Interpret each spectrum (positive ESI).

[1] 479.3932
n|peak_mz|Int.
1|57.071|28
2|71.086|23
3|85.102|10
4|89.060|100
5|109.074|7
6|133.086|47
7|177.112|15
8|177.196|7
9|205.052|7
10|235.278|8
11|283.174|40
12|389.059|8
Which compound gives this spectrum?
Ion C26H55O7+, likely [M+H]+ of C26H54O7; structure open. Class: Organooxygen compounds. Confidence 0.95. tR 2555 s.
Structure candidates for C26H54O7 [M+H]+, most likely first: 3,6,9,12,15,18-Hexaoxadotriacontan-1-ol, CCCCCCCCCCCCCCOCCOCCOCCOCCOCCOCCO 0.29; CCCCCCCCCCCCC(C)OCCOCCOCCOCCOCCOCCO (in silico) 0.05; not listed 0.66
Peak assignments: 85.102 = C6H13+; 71.086 = C5H11+; 57.071 = C4H9+

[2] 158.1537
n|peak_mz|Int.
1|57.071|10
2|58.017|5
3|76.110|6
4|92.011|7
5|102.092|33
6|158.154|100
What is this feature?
Ion C9H20NO+, likely [M+H]+ of C9H19NO; structure open. Confidence 0.93. tR 2545 s.
Structure candidates for C9H19NO [M+H]+, most likely first: N,N-dibutylformamide, CCCCN(C=O)CCCC 0.30; N-tert-butyl-2,2-dimethylpropanamide, CC(C)(C)NC(=O)C(C)(C)C 0.06; not listed 0.64
Peak assignments: 158.154 = C9H20NO+ precursor; 102.092 = C5H12NO+; 57.071 = C4H9+

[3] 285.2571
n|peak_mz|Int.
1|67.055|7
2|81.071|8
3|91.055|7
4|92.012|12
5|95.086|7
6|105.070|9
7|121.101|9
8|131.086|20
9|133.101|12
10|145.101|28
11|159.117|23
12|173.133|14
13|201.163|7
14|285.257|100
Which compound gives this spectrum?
Composition C21H33+; not identified further. Confidence 0.99. tR 2556 s.
Peak assignments: 285.257 = C21H33+ precursor; 201.163 = C15H21+; 173.133 = C13H17+; 159.117 = C12H15+; 145.101 = C11H13+; 133.101 = C10H13+; 131.086 = C10H11+; 121.101 = C9H13+; 105.070 = C8H9+; 95.086 = C7H11+; 91.055 = C7H7+; 81.071 = C6H9+; 67.055 = C5H7+

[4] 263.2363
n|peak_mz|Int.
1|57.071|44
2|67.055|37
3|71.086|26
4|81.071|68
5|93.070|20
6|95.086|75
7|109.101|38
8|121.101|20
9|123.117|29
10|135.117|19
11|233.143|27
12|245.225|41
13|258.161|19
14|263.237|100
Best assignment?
Composition C18H31O+; not identified further. Confidence 1.00. tR 2561 s.
Peak assignments: 263.237 = C18H31O+ precursor; 135.117 = C10H15+; 123.117 = C9H15+; 121.101 = C9H13+; 109.101 = C8H13+; 95.086 = C7H11+; 93.070 = C7H9+; 81.071 = C6H9+; 71.086 = C5H11+; 67.055 = C5H7+; 57.071 = C4H9+

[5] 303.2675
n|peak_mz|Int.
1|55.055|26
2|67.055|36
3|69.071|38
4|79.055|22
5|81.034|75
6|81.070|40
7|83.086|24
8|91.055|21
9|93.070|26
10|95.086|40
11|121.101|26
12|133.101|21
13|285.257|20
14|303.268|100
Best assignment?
Composition C21H35O+; not identified further. Confidence 1.00. tR 2560 s.
Peak assignments: 303.268 = C21H35O+ precursor; 133.101 = C10H13+; 121.101 = C9H13+; 95.086 = C7H11+; 93.070 = C7H9+; 91.055 = C7H7+; 83.086 = C6H11+; 81.070 = C6H9+; 81.034 = C5H5O+; 79.055 = C6H7+; 69.071 = C5H9+; 67.055 = C5H7+; 55.055 = C4H7+

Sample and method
Instrument: Q Exactive
Method: iterative inclusion list acquisition
Material: sewage sludge
Project: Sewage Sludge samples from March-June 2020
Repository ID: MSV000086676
